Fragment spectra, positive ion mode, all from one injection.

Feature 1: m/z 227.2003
69.0702:664[C5H9+] 81.0700:400[C6H9+] 83.0856:491[C6H11+] 95.0855:601[C7H11+] 97.1012:642[C7H13+] 107.0855:399[C8H11+] 121.1011:672 135.1167:393 177.1637:999[C13H21+ (loss of CH6O2)] 195.1742:475[C13H23O+ (loss of CH4O)]
Ion formula C14H27O2+; adduct and structure open. Likely class: Fatty Acyls. It comes off at 8.0 min.

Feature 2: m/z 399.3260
81.0700:732[C6H9+] 95.0854:999[C7H11+] 107.0853:706[C8H11+] 109.1012:854[C8H13+] 121.1011:519 135.1167:910 137.0596:497[C8H9O2+] 147.1167:686[C11H15+] 161.1322:691[C12H17+] 189.1637:992[C14H21+]
Ion formula C27H43O2+; adduct and structure open. It comes off at 7.4 min.

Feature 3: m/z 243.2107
121.1011:78 131.0855:156[C10H11+] 133.1011:83[C10H13+] 145.1012:148[C11H13+ (loss of C7H14)] 147.1167:88[C11H15+ (loss of C7H12)] 159.1169:118[C12H15+ (loss of C6H12)] 161.1324:108[C12H17+ (loss of C6H10)] 173.1324:207[C13H17+ (loss of C5H10)] 187.1481:140[C14H19+ (loss of C4H8)] 243.2107:999[C18H27+ precursor]
Ion formula C18H27+; adduct and structure open. It comes off at 7.9 min.

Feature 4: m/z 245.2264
81.0701:155[C6H9+] 95.0855:179[C7H11+] 105.0699:143[C8H9+] 119.0855:215[C9H11+] 121.1012:187 133.1012:308[C10H13+] 147.1167:228[C11H15+ (loss of C7H14)] 161.1324:269[C12H17+ (loss of C6H12)] 175.1481:176[C13H19+ (loss of C5H10)] 245.2264:999[C18H29+ precursor]
Ion formula C18H29+; adduct and structure open. It comes off at 8.3 min.

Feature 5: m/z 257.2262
95.0855:173[C7H11+] 109.1012:128[C8H13+] 121.1011:96 133.1010:84[C10H13+] 135.1168:131 147.1167:255[C11H15+] 149.1325:140[C11H17+] 161.1324:236[C12H17+ (loss of C7H12)] 175.1481:234[C13H19+ (loss of C6H10)] 257.2264:999[C19H29+ precursor]
Ion formula C19H29+; adduct and structure open. Likely class: Steroids and steroid derivatives. It comes off at 7.8 min.

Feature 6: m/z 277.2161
71.0858:291[C5H11+] 79.0544:319[C6H7+] 81.0700:426[C6H9+] 93.0699:757[C7H9+] 95.0855:324[C7H11+] 107.0855:548[C8H11+] 121.1011:581 135.1167:770 179.1430:347[C12H19O+ (loss of C6H10O)] 277.2161:999[C18H29O2+ precursor]
Ion formula C18H29O2+; adduct and structure open. Possibly formed in the source. It comes off at 7.5 min.

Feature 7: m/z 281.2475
57.0703:951[C4H9+] 67.0545:468[C5H7+] 69.0702:461[C5H9+] 71.0858:985[C5H11+] 81.0700:999[C6H9+] 83.0856:435[C6H11+] 95.0855:532[C7H11+] 97.1011:369[C7H13+] 123.1167:378[C9H15+] 141.1272:463[C9H17O+]
Ion formula C18H33O2+; adduct and structure open. It comes off at 8.2 min.

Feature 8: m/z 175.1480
81.0700:277[C6H9+ (loss of C7H10)] 91.0542:87[C7H7+ (loss of C6H12)] 93.0699:110[C7H9+ (loss of C6H10)] 95.0855:180[C7H11+ (loss of C6H8)] 105.0699:358[C8H9+ (loss of C5H10)] 107.0855:84[C8H11+ (loss of C5H8)] 119.0855:624[C9H11+ (loss of C4H8)] 133.1011:364[C10H13+ (loss of C3H6)] 147.1167:176[C11H15+ (loss of C2H4)] 175.1481:999[C13H19+ precursor]
Ion formula C13H19+; adduct and structure open. It comes off at 8.1 min.

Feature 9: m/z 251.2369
57.0704:234[C4H9+] 67.0546:330[C5H7+] 69.0702:499[C5H9+] 81.0700:553[C6H9+] 95.0855:916[C7H11+] 109.1011:363[C8H13+] 121.1011:259 139.1116:356[C9H15O+] 169.1586:708[C11H21O+ (loss of C6H10)] 251.2368:999[C17H31O+ precursor]
Ion C17H31O+, likely [M+H]+ of C17H30O; structure open. It comes off at 7.9 min.
Chance of each structure for C17H30O [M+H]+: 0.11 CCCCCCCCC(=O)C=CC1CCCCC1 (in silico) | 0.89 not listed

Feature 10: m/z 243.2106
121.1011:95 131.0855:235[C10H11+] 133.1011:85[C10H13+] 145.1011:181[C11H13+ (loss of C7H14)] 147.1168:108[C11H15+ (loss of C7H12)] 159.1168:175[C12H15+ (loss of C6H12)] 161.1324:133[C12H17+ (loss of C6H10)] 173.1324:237[C13H17+ (loss of C5H10)] 187.1480:151[C14H19+ (loss of C4H8)] 243.2107:999[C18H27+ precursor]
Ion formula C18H27+; adduct and structure open. It comes off at 7.3 min.

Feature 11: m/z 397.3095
81.0699:446[C6H9+] 95.0855:313[C7H11+] 107.0855:245[C8H11+] 109.1012:231[C8H13+] 133.1010:404[C10H13+] 145.1010:327[C11H13+] 147.1170:270[C11H15+] 159.1168:241[C12H15+] 161.1325:267[C12H17+] 397.3088:999[C27H41O2+ precursor]
Ion formula C27H41O2+; adduct and structure open. It comes off at 7.6 min.
Chance of each structure: 0.22 3beta,7alpha-Dihydroxy-5-cholestenoate, CC(CCCC(C)C1CCC2C3C(O)C=C4CC(O)CCC4(C)C3CCC12C)C(=O)O as [M+H-2H2O]+ | 0.04 CC(CCCC(C)C1CCC2C3C=CC4=CC(O)CCC4(C)C3CCC12C)C(=O)O as [M+H-H2O]+ | 0.04 3beta,4beta-dihydroxycholest-5-en-26-oate, CC(CCCC(C)C1CCC2C3CC=C4C(O)C(O)CCC4(C)C3CCC12C)C(=O)O as [M+H-2H2O]+ | 0.70 not listed

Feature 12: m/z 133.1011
55.0546:21 64.9275:24 91.0542:202[C7H7+ (loss of C3H6)] 93.0697:27[C7H9+ (loss of C3H4)] 105.0699:584[C8H9+ (loss of C2H4)] 117.0696:19 118.0780:34 123.9645:23 131.0856:72 133.1011:999[C10H13+ precursor]
Ion formula C10H13+; adduct and structure open. It comes off at 8.1 min.

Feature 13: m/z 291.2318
81.0700:430[C6H9+] 93.0699:523[C7H9+] 95.0855:321[C7H11+] 107.0855:376[C8H11+] 119.0854:331[C9H11+] 121.1012:395 135.1169:341 147.1168:331[C11H15+] 217.1951:387[C16H25+ (loss of C3H6O2)] 291.2317:999[C19H31O2+ precursor]
Ion formula C19H31O2+; adduct and structure open. Likely class: Fatty Acyls. It comes off at 7.5 min.

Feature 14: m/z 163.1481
69.0702:96[C5H9+ (loss of C7H10)] 79.0544:191[C6H7+ (loss of C6H12)] 81.0700:389[C6H9+ (loss of C6H10)] 83.0856:90[C6H11+ (loss of C6H8)] 93.0699:395[C7H9+ (loss of C5H10)] 95.0855:318[C7H11+ (loss of C5H8)] 107.0855:650[C8H11+ (loss of C4H8)] 121.1011:516 135.1167:114 163.1481:999[C12H19+ precursor]
Ion formula C12H19+; adduct and structure open. It comes off at 8.0 min.

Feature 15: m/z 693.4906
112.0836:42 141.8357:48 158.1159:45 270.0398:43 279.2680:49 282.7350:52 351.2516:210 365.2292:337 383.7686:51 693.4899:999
Unknown. It comes off at 7.3 min.

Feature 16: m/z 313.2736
57.0704:756[C4H9+] 69.0703:451[C5H9+] 71.0858:847[C5H11+] 81.0701:698[C6H9+] 83.0856:557[C6H11+] 95.0855:497[C7H11+] 97.1012:631[C7H13+] 123.1169:444[C9H15+] 141.1273:999[C9H17O+] 299.2582:477[C18H35O3+ (loss of CH2)]
Ion C19H37O3+, likely [M+H]+ of C19H36O3; structure open. It comes off at 8.2 min.
Chance of each structure for C19H36O3 [M+H]+: 0.27 Methyl 10-oxooctadecanoate, CCCCCCCCC(=O)CCCCCCCCC(=O)OC | 0.73 not listed

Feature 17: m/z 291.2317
79.0545:362[C6H7+] 81.0700:547[C6H9+] 93.0699:561[C7H9+] 95.0855:494[C7H11+] 107.0855:465[C8H11+] 121.1012:550 135.1167:485 147.1169:370[C11H15+] 149.1324:465[C11H17+] 291.2317:999[C19H31O2+ precursor]
Ion formula C19H31O2+; adduct and structure open. It comes off at 8.3 min.

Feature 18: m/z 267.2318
67.0545:301[C5H7+] 81.0700:344[C6H9+] 95.0855:423[C7H11+] 109.1011:284[C8H13+] 121.1011:483 135.1167:999 149.1324:507[C11H17+] 231.2107:400[C17H27+ (loss of 2 H2O)] 249.2212:662[C17H29O+ (loss of H2O)] 267.2317:529[C17H31O2+ precursor]
Ion formula C17H31O2+; adduct and structure open. It comes off at 8.3 min.

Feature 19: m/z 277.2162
67.0546:317[C5H7+] 79.0544:274[C6H7+] 81.0700:398[C6H9+] 93.0699:436[C7H9+] 95.0855:345[C7H11+] 107.0855:353[C8H11+] 125.0961:531[C8H13O+] 151.1117:308[C10H15O+] 167.1066:492[C10H15O2+] 277.2161:999[C18H29O2+ precursor]
Ion formula C18H29O2+; adduct and structure open. It comes off at 7.9 min.

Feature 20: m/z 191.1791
69.0702:88[C5H9+] 81.0700:86[C6H9+] 93.0699:116[C7H9+ (loss of C7H14)] 95.0856:375[C7H11+ (loss of C7H12)] 107.0855:217[C8H11+ (loss of C6H12)] 109.1012:204[C8H13+ (loss of C6H10)] 121.1012:395 135.1168:354 149.1326:98[C11H17+ (loss of C3H6)] 191.1794:999[C14H23+ precursor]
Ion formula C14H23+; adduct and structure open. It comes off at 8.2 min.

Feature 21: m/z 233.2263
67.0546:486[C5H7+] 79.0544:227[C6H7+] 81.0700:603[C6H9+] 93.0699:380[C7H9+] 95.0856:568[C7H11+] 107.0855:296[C8H11+] 121.1012:991 135.1168:943 149.1325:320[C11H17+ (loss of C6H12)] 233.2265:999[C17H29+ precursor]
Ion formula C17H29+; adduct and structure open. It comes off at 8.0 min.

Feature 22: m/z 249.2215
67.0546:319[C5H7+] 69.0702:307[C5H9+] 81.0336:343[C5H5O+] 81.0700:380[C6H9+] 93.0699:238[C7H9+] 95.0491:273[C6H7O+] 95.0855:260[C7H11+] 109.1011:242[C8H13+] 151.1117:389[C10H15O+ (loss of C7H14)] 249.2212:999[C17H29O+ precursor]
Ion formula C17H29O+; adduct and structure open. It comes off at 7.6 min.

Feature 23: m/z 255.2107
81.0699:67[C6H9+] 95.0854:65[C7H11+] 121.1010:58 145.1012:82[C11H13+] 147.1165:174[C11H15+] 159.1167:171[C12H15+ (loss of C7H12)] 161.1325:137[C12H17+ (loss of C7H10)] 173.1324:165[C13H17+ (loss of C6H10)] 199.1479:62[C15H19+ (loss of C4H8)] 255.2106:999[C19H27+ precursor]
Ion formula C19H27+; adduct and structure open. It comes off at 8.3 min.

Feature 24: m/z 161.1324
67.0545:66[C5H7+ (loss of C7H10)] 79.0543:71[C6H7+ (loss of C6H10)] 81.0701:100[C6H9+ (loss of C6H8)] 91.0542:154[C7H7+ (loss of C5H10)] 93.0698:64[C7H9+ (loss of C5H8)] 105.0698:376[C8H9+ (loss of C4H8)] 116.0163:67 119.0855:440[C9H11+ (loss of C3H6)] 133.1012:312[C10H13+ (loss of C2H4)] 161.1324:999[C12H17+ precursor]
Ion formula C12H17+; adduct and structure open. It comes off at 8.2 min.

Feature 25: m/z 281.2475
57.0704:920[C4H9+] 67.0546:506[C5H7+] 69.0702:359[C5H9+] 71.0858:902[C5H11+] 81.0700:999[C6H9+] 95.0855:494[C7H11+] 107.0855:358[C8H11+] 109.1012:341[C8H13+] 123.1168:359[C9H15+] 141.1273:468[C9H17O+]
Ion formula C18H33O2+; adduct and structure open. Likely class: Fatty Acyls. It comes off at 7.2 min.

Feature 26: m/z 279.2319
57.0704:390[C4H9+] 67.0546:730[C5H7+] 69.0702:401[C5H9+] 81.0700:999[C6H9+] 93.0699:323[C7H9+] 95.0855:921[C7H11+] 109.1011:543[C8H13+] 121.1011:361 123.1167:309[C9H15+] 279.2318:877[C18H31O2+ precursor]
Ion formula C18H31O2+; adduct and structure open. It comes off at 7.9 min.

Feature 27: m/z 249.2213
67.0545:490[C5H7+] 81.0700:554[C6H9+] 93.0699:333[C7H9+] 95.0855:700[C7H11+] 109.1011:380[C8H13+] 121.1011:562 135.1167:999 149.1324:520[C11H17+] 231.2106:372[C17H27+ (loss of H2O)] 249.2212:743[C17H29O+ precursor]
Ion formula C17H29O+; adduct and structure open. It comes off at 8.3 min.

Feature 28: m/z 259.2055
105.0698:258[C8H9+] 117.0697:191[C9H9+] 145.1010:299[C11H13+] 157.1011:158[C12H13+] 159.1167:158[C12H15+] 161.1324:171[C12H17+ (loss of C6H10O)] 171.1167:158[C13H15+ (loss of C5H12O)] 189.1272:843[C13H17O+ (loss of C5H10)] 241.1950:216[C18H25+ (loss of H2O)] 259.2055:999[C18H27O+ precursor]
Ion formula C18H27O+; adduct and structure open. Likely class: Fatty Acyls. It comes off at 7.5 min.

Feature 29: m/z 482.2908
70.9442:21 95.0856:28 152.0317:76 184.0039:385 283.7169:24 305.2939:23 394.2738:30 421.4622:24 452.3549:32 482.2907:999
Not annotated. It comes off at 7.9 min.

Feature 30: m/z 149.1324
67.0546:113[C5H7+ (loss of C6H10)] 69.0702:90[C5H9+ (loss of C6H8)] 79.0544:174[C6H7+ (loss of C5H10)] 81.0700:360[C6H9+ (loss of C5H8)] 91.0542:41[C7H7+ (loss of C4H10)] 93.0699:582[C7H9+ (loss of C4H8)] 95.0855:54[C7H11+ (loss of C4H6)] 107.0855:491[C8H11+ (loss of C3H6)] 121.1011:233 149.1325:999[C11H17+ precursor]
Ion formula C11H17+; adduct and structure open. Possibly formed in the source. It comes off at 8.0 min.

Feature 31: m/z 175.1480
81.0700:141[C6H9+ (loss of C7H10)] 91.0542:152[C7H7+ (loss of C6H12)] 93.0699:138[C7H9+ (loss of C6H10)] 95.0855:122[C7H11+ (loss of C6H8)] 105.0699:245[C8H9+ (loss of C5H10)] 107.0855:71[C8H11+ (loss of C5H8)] 119.0855:365[C9H11+ (loss of C4H8)] 133.1011:382[C10H13+ (loss of C3H6)] 147.1168:216[C11H15+ (loss of C2H4)] 175.1481:999[C13H19+ precursor]
Ion formula C13H19+; adduct and structure open. It comes off at 7.2 min.

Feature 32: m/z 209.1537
67.0546:591[C5H7+] 81.0700:999[C6H9+] 93.0699:674[C7H9+] 95.0855:605[C7H11+] 107.0855:214[C8H11+] 133.1011:204[C10H13+ (loss of C3H8O2)] 135.1168:712 149.1325:396[C11H17+ (loss of C2H4O2)] 159.1168:582[C12H15+ (loss of CH6O2)] 177.1273:454[C12H17O+ (loss of CH4O)]
Ion formula C13H21O2+; adduct and structure open. It comes off at 7.3 min.

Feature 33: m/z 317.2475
67.0545:215[C5H7+] 81.0700:219[C6H9+] 91.0542:272[C7H7+] 105.0698:297[C8H9+] 119.0854:203[C9H11+] 131.0854:312[C10H11+] 145.1011:245[C11H13+] 243.2107:248[C18H27+ (loss of C3H6O2)] 285.2212:397[C20H29O+ (loss of CH4O)] 317.2473:999[C21H33O2+ precursor]
Ion formula C21H33O2+; adduct and structure open. It comes off at 7.4 min.

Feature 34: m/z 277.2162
67.0545:234[C5H7+] 79.0543:256[C6H7+] 81.0700:341[C6H9+] 93.0699:528[C7H9+] 95.0854:273[C7H11+] 107.0854:315[C8H11+] 121.1011:239 133.1010:185[C10H13+] 135.1169:314 277.2164:999[C18H29O2+ precursor]
Ion formula C18H29O2+; adduct and structure open. Possibly formed in the source. It comes off at 8.3 min.

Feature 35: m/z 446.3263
69.0702:76[C5H9+] 83.0856:33 95.0853:33 119.0492:56[C8H7O+] 121.1012:47 123.0440:80[C7H7O2+] 136.0757:999[C8H10NO+] 147.0438:63[C9H7O2+] 165.0547:559[C9H9O3+] 182.0812:830[C9H12NO3+]
Ion formula C27H44NO4+; adduct and structure open. Likely class: Carboxylic acids and derivatives. It comes off at 7.7 min.

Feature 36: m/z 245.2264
81.0700:195[C6H9+] 95.0855:200[C7H11+] 105.0699:153[C8H9+] 119.0855:216[C9H11+] 121.1011:188 133.1011:313[C10H13+] 147.1167:255[C11H15+ (loss of C7H14)] 161.1324:286[C12H17+ (loss of C6H12)] 175.1481:194[C13H19+ (loss of C5H10)] 245.2263:999[C18H29+ precursor]
Ion formula C18H29+; adduct and structure open. It comes off at 7.9 min.

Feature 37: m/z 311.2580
57.0703:378[C4H9+] 67.0545:451[C5H7+] 69.0702:339[C5H9+] 81.0700:742[C6H9+] 95.0855:743[C7H11+] 109.1011:487[C8H13+] 121.1011:343 123.1167:278[C9H15+] 139.1117:305[C9H15O+] 279.2317:999[C18H31O2+ (loss of CH4O)]
Ion formula C19H35O3+; adduct and structure open. Likely class: Fatty Acyls. It comes off at 7.9 min.

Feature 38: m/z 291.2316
79.0543:281[C6H7+] 81.0701:479[C6H9+] 93.0699:536[C7H9+] 95.0855:305[C7H11+] 107.0854:479[C8H11+] 121.1012:495 135.1167:496 147.1169:257[C11H15+] 149.1325:393[C11H17+] 291.2318:999[C19H31O2+ precursor]
Ion formula C19H31O2+; adduct and structure open. Likely class: Fatty Acyls. It comes off at 7.9 min.

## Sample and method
Source given for the study: environmental samples
Instrument: Q Exactive
Method: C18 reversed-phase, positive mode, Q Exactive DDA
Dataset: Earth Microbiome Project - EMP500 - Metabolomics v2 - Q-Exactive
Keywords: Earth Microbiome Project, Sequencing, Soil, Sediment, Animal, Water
